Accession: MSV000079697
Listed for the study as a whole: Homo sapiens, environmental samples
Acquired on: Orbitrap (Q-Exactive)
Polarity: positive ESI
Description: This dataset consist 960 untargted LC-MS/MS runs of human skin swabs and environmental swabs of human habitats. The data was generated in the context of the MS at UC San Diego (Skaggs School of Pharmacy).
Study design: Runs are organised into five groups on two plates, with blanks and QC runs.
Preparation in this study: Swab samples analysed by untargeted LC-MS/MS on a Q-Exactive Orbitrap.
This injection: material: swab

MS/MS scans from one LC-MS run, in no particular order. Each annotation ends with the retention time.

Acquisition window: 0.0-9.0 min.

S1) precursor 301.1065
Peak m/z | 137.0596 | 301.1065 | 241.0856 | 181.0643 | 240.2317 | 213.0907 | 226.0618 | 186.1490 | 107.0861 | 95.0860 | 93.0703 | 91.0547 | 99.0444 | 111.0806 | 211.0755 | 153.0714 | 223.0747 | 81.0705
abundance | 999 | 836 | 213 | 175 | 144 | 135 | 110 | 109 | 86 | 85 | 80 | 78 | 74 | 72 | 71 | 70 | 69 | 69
annotation | C8H9O2+ | precursor | C15H13O3+ | C13H9O+ | - | C14H13O2+ | C14H10O3+• | - | C8H11+ | C7H11+ | C7H9+ | C7H7+ | C5H7O2+ | C7H11O+ | C14H11O2+ | - | C15H11O2+ | C6H9+
ID: Best ion formula, uncertain: C17H17O5+. Eluted at 3.88 min.
Candidates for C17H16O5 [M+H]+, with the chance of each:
2,3-bis(4-hydroxy-3-methoxyphenyl)prop-2-enal, COc1cc(C=C(C=O)c2ccc(O)c(OC)c2)ccc1O: 0.08
COc1cc(C=Cc2cc(C=O)c(O)c(OC)c2)ccc1O: 0.04
not listed: 0.88

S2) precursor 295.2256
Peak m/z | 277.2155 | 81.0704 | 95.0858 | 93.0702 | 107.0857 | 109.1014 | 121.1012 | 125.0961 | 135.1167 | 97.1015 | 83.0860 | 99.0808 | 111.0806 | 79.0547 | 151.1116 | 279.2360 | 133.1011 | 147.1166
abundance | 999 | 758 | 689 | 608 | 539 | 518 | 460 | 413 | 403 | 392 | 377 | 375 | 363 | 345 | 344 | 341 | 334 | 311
annotation | C18H29O2+ | C6H9+ | C7H11+ | C7H9+ | C8H11+ | C8H13+ | C9H13+ | - | C10H15+ | C7H13+ | C6H11+ | C6H11O+ | C7H11O+ | C6H7+ | C10H15O+ | - | C10H13+ | C11H15+
ID: Level 3: C18H30O3 | [M+H]+ | FA 18:3;O or isomer. Class: fatty acid. Eluted at 4.94 min.

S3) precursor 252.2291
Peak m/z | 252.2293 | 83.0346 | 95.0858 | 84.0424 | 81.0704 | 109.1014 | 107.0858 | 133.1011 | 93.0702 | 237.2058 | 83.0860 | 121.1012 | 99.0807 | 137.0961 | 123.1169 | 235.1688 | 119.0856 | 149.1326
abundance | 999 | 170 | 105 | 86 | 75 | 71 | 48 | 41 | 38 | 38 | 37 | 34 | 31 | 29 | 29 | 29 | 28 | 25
annotation | precursor | - | C7H11+ | C2H7NNaO+ | C6H9+ | C8H13+ | - | - | - | - | C6H11+ | - | C6H11O+ | - | C9H15+ | - | - | -
ID: The ion is C14H31NNaO+. This ion alone may not settle the call. Eluted at 4.82 min.

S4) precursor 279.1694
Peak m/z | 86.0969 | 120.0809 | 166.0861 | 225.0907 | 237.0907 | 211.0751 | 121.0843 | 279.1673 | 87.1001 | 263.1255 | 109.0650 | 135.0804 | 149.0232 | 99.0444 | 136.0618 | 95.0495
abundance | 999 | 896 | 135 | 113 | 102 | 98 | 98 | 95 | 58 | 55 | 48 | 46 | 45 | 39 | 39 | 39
annotation | C5H12N+ | C8H10N+ | C9H12NO2+ | - | - | - | - | precursor | - | - | - | - | - | - | - | -
ID: C15H22N2O3, [M+H]+: H-Leu-Phe-OH or an isomer (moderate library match). C(C(C)C)C(N)C(=O)NC(Cc1ccccc1)C(=O)O. (Carboxylic acids and derivatives). Eluted at 2.31 min.

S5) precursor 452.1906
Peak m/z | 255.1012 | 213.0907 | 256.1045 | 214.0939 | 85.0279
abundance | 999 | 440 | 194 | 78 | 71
annotation | C16H15O3+ | C14H13O2+ | - | - | C4H5O2+
ID: Best ion formula, uncertain: C22H30NO9+. This ion alone may not settle the call. Eluted at 3.01 min.

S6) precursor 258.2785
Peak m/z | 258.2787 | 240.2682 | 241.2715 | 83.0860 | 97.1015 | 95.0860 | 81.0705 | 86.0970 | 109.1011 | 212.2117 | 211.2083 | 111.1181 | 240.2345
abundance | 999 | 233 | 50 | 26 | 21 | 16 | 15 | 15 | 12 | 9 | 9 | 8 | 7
annotation | precursor | C16H34N+ | - | C6H11+ | C7H13+ | C7H11+ | C6H9+ | C5H12N+ | C8H13+ | - | - | - | -
ID: C16H36NO+; most likely C16H35NO as [M+H]+. No structure assigned. Eluted at 4.68 min.
Candidates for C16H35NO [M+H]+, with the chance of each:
1-aminohexadecan-2-ol, CCCCCCCCCCCCCCC(O)CN: 0.22
CCCCCCCCCCCCC(O)CCCN (in silico): 0.03
not listed: 0.75

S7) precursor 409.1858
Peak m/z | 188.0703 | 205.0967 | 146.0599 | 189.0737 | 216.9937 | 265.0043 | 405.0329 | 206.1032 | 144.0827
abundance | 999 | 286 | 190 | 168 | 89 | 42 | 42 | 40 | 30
annotation | C11H10NO2+ | C11H13N2O2+ | C9H8NO+ | - | - | - | - | - | -
ID: The ion is C22H25N4O4+. Class: Indoles and derivatives. Eluted at 1.15 min.
Candidates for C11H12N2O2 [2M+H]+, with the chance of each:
Tryptophan, NC(Cc1c[nH]c2ccccc12)C(=O)O: 0.30
not listed: 0.70

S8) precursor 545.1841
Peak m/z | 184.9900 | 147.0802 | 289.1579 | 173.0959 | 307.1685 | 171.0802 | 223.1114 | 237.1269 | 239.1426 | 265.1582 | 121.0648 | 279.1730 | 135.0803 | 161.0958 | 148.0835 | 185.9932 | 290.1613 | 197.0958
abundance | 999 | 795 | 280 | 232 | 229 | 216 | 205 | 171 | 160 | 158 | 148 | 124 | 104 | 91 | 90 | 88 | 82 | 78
annotation | C7H5O4S+ | C10H11O+ | C21H21O+ | C12H13O+ | C21H23O2+ | C12H11O+ | C16H15O+ | C17H17O+ | C17H19O+ | C19H21O+ | C8H9O+ | C20H23O+ | C9H11O+ | C11H13O+ | - | - | - | C14H13O+
ID: Neutral formula C28H32O9S ([M+H]+); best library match Prednisolone metasulfobenzoate, SMILES CC12C=CC(=O)C=C1CCC1C2C(O)CC2(C)C1CCC2(O)C(=O)COC(=O)c1cccc(S(=O)(=O)O)c1. Belongs to Lipids and lipid-like molecules / Steroids and steroid derivatives. Eluted at 3.63 min.

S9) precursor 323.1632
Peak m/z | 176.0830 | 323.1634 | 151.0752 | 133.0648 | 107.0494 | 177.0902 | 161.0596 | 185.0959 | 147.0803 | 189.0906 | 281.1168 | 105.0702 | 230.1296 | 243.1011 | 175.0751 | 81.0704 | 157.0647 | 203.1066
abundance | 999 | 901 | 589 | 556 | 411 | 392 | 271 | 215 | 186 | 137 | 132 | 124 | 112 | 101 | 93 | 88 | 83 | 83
annotation | C11H12O2+• | precursor | C9H11O2+ | C9H9O+ | C7H7O+ | C11H13O2+ | C10H9O2+ | C13H13O+ | C10H11O+ | C12H13O2+ | C18H17O3+ | C8H9+ | C15H18O2+• | C15H15O3+ | C11H11O2+ | C6H9+ | C11H9O+ | C13H15O2+
ID: Precursor ion composition C21H23O3+; no structure assigned. Eluted at 4.97 min.

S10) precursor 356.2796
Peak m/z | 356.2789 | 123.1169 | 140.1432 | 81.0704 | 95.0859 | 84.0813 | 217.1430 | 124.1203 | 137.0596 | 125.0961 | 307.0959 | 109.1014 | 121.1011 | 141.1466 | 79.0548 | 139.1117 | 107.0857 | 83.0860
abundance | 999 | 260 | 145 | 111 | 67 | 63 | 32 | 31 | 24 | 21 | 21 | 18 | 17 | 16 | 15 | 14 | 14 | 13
annotation | precursor | C9H15+ | C9H18N+ | C6H9+ | C7H11+ | C5H10N+ | C11H21O4+ | - | C8H9O2+ | - | - | C8H13+ | C9H13+ | - | C6H7+ | C9H15O+ | C8H11+ | C6H11+
ID: C20H38NO4+; most likely C20H37NO4 as [M+H]+. No structure assigned. Class: Fatty Acyls. Eluted at 3.89 min.
Candidates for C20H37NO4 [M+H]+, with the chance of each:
COC(=O)CCCCCCCCC(=O)OC1CC(C)(C)NC(C)(C)C1 (in silico): 0.20
not listed: 0.80

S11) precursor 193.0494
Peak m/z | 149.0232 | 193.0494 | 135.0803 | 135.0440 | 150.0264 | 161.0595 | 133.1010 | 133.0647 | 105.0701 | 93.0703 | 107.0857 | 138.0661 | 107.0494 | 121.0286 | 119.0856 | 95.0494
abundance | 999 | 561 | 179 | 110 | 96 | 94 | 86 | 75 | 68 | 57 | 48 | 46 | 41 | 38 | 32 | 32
annotation | C8H5O3+ | precursor | - | C8H7O2+ | - | - | - | - | C8H9+ | C7H9+ | - | - | C7H7O+ | - | - | -
ID: The ion is C10H9O4+. Eluted at 2.00 min.
Candidates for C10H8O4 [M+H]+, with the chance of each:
3,4-dihydro-2,5-benzodioxocine-1,6-dione, O=C1OCCOC(=O)c2ccccc21: 0.07
3,6-dioxabicyclo[6.2.2]dodeca-1(10),8,11-triene-2,7-dione, O=C1OCCOC(=O)c2ccc1cc2: 0.03
not listed: 0.90

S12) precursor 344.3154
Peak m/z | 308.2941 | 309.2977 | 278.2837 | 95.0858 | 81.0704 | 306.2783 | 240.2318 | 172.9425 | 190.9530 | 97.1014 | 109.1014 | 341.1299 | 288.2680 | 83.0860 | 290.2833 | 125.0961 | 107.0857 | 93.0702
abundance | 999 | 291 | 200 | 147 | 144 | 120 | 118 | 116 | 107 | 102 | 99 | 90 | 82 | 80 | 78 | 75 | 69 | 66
annotation | C20H38NO+ | - | C19H36N+ | C7H11+ | C6H9+ | - | C15H30NO+ | - | - | C7H13+ | C8H13+ | - | - | C6H11+ | C20H36N+ | - | C8H11+ | C7H9+
ID: C20H42NO3+; most likely C20H41NO3 as [M+H]+. No structure assigned. Eluted at 4.99 min.

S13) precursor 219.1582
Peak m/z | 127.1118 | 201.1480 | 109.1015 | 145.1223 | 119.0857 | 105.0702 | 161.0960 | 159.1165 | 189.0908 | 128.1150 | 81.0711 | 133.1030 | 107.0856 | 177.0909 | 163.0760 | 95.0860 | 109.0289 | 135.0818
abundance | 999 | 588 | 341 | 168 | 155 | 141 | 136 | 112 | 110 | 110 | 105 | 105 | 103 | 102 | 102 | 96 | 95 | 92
annotation | C8H15O+ | C11H21O3+ | C8H13+ | C8H17O2+ | C9H11+ | C8H9+ | - | - | - | - | - | - | C8H11+ | - | - | C7H11+ | - | -
ID: C11H23O4+; most likely C11H22O4 as [M+H]+. No structure assigned. Eluted at 3.95 min.

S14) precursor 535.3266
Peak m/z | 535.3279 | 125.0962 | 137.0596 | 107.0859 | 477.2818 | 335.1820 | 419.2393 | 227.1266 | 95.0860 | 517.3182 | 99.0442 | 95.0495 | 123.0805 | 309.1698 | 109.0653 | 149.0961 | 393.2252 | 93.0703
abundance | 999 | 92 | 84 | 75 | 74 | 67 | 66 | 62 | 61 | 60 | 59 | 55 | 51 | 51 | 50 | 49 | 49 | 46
annotation | precursor | - | C8H9O2+ | C8H11+ | - | - | - | C12H19O4+ | C7H11+ | C30H45O7+ | C5H7O2+ | C6H7O+ | - | C17H25O5+ | C7H9O+ | C10H13O+ | C22H33O6+ | C7H9+
ID: Level 4: C30H47O8+. Eluted at 4.14 min.

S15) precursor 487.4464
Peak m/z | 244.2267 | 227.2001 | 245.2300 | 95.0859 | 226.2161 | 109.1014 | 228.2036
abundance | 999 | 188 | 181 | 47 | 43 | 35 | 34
annotation | C14H30NO2+ | C14H27O2+ | - | C7H11+ | C14H28NO+ | - | -
ID: The ion is C28H59N2O4+. Eluted at 4.95 min.

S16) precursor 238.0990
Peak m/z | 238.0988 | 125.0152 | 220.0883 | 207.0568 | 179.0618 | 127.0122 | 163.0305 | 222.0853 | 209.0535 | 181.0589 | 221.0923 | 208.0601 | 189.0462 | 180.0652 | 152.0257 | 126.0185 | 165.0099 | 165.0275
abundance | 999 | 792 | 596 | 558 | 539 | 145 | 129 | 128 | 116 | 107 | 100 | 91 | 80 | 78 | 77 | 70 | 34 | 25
annotation | precursor | C7H6Cl+ chlorobenzyl | C13H15ClN+ | C12H12ClO+ | C11H12Cl+ | - | C10H8Cl+ | - | - | - | - | - | C12H10Cl+ | - | C8H7ClN+ | - | C9H6ClO+ | -
ID: Best structure, with high confidence: Ketamine, CNC1(c2ccccc2Cl)CCCCC1=O (C13H16ClNO, [M+H]+). Class: Benzene and substituted derivatives. Eluted at 2.08 min.
Candidates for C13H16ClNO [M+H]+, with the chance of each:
Ketamine, CNC1(c2ccccc2Cl)CCCCC1=O: 0.94
not listed: 0.06

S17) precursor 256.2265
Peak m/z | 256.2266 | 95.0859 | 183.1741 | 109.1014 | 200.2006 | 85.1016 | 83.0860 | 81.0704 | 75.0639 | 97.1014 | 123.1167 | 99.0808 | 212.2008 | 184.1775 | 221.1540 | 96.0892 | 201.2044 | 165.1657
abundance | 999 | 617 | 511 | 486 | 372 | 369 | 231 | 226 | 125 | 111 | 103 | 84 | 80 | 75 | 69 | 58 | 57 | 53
annotation | precursor | C7H11+ | C12H23O+ | C8H13+ | C12H26NO+ | C6H13+ | C6H11+ | C6H9+ | - | C7H13+ | C9H15+ | C6H11O+ | C13H26NO+ | - | - | - | - | -
ID: The ion is C15H30NO2+. Eluted at 4.38 min.
Candidates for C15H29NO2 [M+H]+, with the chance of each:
N-(3-oxopropyl)dodecanamide, CCCCCCCCCCCC(=O)NCCC=O: 0.30
N-(2-oxopropyl)dodecanamide, CCCCCCCCCCCC(=O)NCC(C)=O: 0.04
not listed: 0.66

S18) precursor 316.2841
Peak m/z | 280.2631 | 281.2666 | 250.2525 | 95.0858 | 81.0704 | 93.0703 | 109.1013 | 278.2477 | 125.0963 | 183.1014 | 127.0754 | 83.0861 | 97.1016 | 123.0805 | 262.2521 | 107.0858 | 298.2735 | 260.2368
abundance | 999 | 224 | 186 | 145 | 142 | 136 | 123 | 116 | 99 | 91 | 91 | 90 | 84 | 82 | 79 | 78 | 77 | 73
annotation | C18H34NO+ | - | C17H32N+ | C7H11+ | C6H9+ | C7H9+ | C8H13+ | - | - | - | C7H11O2+ | C6H11+ | C7H13+ | - | C18H32N+ | C8H11+ | C18H36NO2+ | -
ID: C18H38NO3+; most likely C18H37NO3 as [M+H]+. No structure assigned. Eluted at 4.49 min.

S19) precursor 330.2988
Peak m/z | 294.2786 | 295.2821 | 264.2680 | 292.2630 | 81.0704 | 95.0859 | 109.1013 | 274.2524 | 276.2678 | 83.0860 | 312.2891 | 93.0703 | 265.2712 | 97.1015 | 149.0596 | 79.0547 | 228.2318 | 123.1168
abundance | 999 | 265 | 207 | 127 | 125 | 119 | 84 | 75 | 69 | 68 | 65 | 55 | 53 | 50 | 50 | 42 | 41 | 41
annotation | C19H36NO+ | - | C18H34N+ | - | C6H9+ | C7H11+ | C8H13+ | - | C19H34N+ | C6H11+ | C19H38NO2+ | C7H9+ | - | C7H13+ | - | C6H7+ | C14H30NO+ | C9H15+
ID: C19H40NO3+; most likely C19H39NO3 as [M+H]+. No structure assigned. Eluted at 4.82 min.
Candidates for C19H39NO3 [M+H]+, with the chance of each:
Penaresidin A, CCC(C)C(O)CCCCCCCCCCC1NC(CO)C1O: 0.05
CCC(C)CC(O)CCCCCCCCCC1NC(CO)C1O: 0.03
not listed: 0.92

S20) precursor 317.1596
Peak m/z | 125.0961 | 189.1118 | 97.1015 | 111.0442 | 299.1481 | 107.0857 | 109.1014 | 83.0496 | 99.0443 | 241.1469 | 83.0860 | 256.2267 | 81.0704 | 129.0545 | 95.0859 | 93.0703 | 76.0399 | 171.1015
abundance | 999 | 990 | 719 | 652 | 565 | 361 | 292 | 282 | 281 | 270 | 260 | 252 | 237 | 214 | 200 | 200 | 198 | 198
annotation | - | C9H17O4+ | C7H13+ | C6H7O2+ | C15H23O6+ | C8H11+ | C8H13+ | C5H7O+ | C5H7O2+ | - | C6H11+ | - | C6H9+ | C6H9O3+ | C7H11+ | C7H9+ | - | C9H15O3+
ID: The ion is C15H25O7+. Eluted at 3.06 min.

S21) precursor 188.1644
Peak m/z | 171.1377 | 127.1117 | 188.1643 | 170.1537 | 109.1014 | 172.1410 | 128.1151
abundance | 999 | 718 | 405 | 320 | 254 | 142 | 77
annotation | C10H19O2+ | C8H15O+ | precursor | C10H20NO+ | C8H13+ | - | -
ID: The ion is C10H22NO2+. Eluted at 3.34 min.

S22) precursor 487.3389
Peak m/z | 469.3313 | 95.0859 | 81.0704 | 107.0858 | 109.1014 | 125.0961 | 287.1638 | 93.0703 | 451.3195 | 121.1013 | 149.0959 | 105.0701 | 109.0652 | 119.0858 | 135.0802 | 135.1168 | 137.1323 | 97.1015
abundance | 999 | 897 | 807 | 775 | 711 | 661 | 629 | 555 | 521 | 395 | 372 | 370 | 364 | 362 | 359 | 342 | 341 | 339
annotation | C30H45O4+ | C7H11+ | C6H9+ | C8H11+ | C8H13+ | - | C18H23O3+ | C7H9+ | C30H43O3+ | C9H13+ | C10H13O+ | C8H9+ | C7H9O+ | C9H11+ | C9H11O+ | C10H15+ | C10H17+ | C7H13+
ID: C30H47O5+; most likely C30H46O5 as [M+H]+. No structure assigned. Class: Prenol lipids. Eluted at 4.87 min.

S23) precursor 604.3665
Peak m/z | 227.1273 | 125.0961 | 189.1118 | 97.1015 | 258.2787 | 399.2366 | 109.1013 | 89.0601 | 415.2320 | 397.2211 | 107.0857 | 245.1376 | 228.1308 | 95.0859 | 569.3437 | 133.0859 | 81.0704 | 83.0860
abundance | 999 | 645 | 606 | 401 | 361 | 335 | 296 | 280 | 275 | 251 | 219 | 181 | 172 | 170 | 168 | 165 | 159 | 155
annotation | C12H19O4+ | - | C9H17O4+ | C7H13+ | C16H36NO+ | C21H35O7+ | C8H13+ | C4H9O2+ | C21H35O8+ | C21H33O7+ | C8H11+ | C12H21O5+ | - | C7H11+ | - | C6H13O3+ | C6H9+ | C6H11+
ID: The ion is C30H54NO11+. Eluted at 5.13 min.

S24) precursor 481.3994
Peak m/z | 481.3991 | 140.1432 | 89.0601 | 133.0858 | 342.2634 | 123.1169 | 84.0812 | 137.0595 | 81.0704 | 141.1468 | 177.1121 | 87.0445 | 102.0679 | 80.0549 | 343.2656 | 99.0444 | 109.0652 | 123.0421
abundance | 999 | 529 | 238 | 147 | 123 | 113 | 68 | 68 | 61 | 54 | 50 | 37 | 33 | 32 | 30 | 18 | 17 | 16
annotation | precursor | C9H18N+ | - | - | C19H36NO4+ | C9H15+ | C5H10N+ | C8H9O2+ | C6H9+ | - | - | C4H7O2+ | - | - | - | - | - | -
ID: C28H53N2O4+; most likely C28H52N2O4 as [M+H]+. No structure assigned. Class: Fatty Acyls. Eluted at 3.22 min.
Candidates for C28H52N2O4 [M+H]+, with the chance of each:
Bis(2,2,6,6-tetramethyl-4-piperidyl)sebacate, CC1(C)CC(OC(=O)CCCCCCCCC(=O)OC2CC(C)(C)NC(C)(C)C2)CC(C)(C)N1: 0.16
CC1(C)CC(OC(=O)C(CCCCCCCC(=O)O)C2CC(C)(C)NC(C)(C)C2)CC(C)(C)N1: 0.04
bis(2,2,4,6-tetramethylpiperidin-4-yl) decanedioate, CC1CC(C)(OC(=O)CCCCCCCCC(=O)OC2(C)CC(C)NC(C)(C)C2)CC(C)(C)N1: 0.03
bis(2,2,6,6-tetramethylpiperidin-3-yl) decanedioate, CC1(C)CCC(OC(=O)CCCCCCCCC(=O)OC2CCC(C)(C)NC2(C)C)C(C)(C)N1: 0.03
not listed: 0.74

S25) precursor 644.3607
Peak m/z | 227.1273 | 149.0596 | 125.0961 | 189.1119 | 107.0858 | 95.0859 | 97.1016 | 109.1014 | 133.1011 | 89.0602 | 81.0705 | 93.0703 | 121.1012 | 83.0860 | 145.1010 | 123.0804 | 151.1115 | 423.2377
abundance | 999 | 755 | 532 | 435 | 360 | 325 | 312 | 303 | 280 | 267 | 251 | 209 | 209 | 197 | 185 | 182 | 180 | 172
annotation | C12H19O4+ | C9H9O2+ | - | C9H17O4+ | C8H11+ | C7H11+ | C7H13+ | C8H13+ | C10H13+ | C4H9O2+ | C6H9+ | C7H9+ | C9H13+ | C6H11+ | C11H13+ | - | C10H15O+ | -
ID: The ion is C30H55NNaO12+. This ion alone may not settle the call. Eluted at 5.02 min.

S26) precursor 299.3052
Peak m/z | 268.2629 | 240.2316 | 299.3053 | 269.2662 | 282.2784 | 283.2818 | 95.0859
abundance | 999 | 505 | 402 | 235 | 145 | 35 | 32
annotation | C17H34NO+ | C15H30NO+ | precursor | - | C18H36NO+ | - | -
ID: C18H39N2O+; most likely C18H38N2O as [M+H]+. No structure assigned. Eluted at 4.93 min.
Candidates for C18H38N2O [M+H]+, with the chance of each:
N-[3-(methylamino)propyl]tetradecanamide, CCCCCCCCCCCCCC(=O)NCCCNC: 0.50
not listed: 0.50

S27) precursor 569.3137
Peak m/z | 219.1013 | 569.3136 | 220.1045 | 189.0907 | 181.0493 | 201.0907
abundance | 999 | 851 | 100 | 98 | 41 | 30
annotation | C13H15O3+ | precursor | - | C12H13O2+ | C9H9O4+ | -
ID: Best structure, with high confidence: dodecaethylene glycol, OCCOCCOCCOCCOCCOCCOCCOCCOCCOCCOCCOCCO (C24H50O13, [M+Na]+). Class: Organooxygen compounds. This ion alone may not settle the call. Eluted at 2.39 min.

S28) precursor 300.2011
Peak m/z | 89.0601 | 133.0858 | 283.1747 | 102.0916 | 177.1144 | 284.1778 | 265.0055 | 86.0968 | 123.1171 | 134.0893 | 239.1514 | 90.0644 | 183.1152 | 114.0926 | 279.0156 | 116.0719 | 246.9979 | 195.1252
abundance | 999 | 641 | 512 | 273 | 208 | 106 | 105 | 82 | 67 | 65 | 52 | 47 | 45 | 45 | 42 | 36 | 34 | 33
annotation | C4H9O2+ | C6H13O3+ | C12H27O7+ | - | - | - | - | - | C9H15+ | - | - | - | - | - | - | - | - | -
ID: The ion is C12H30NO7+. Class: Organooxygen compounds. Eluted at 1.03 min.
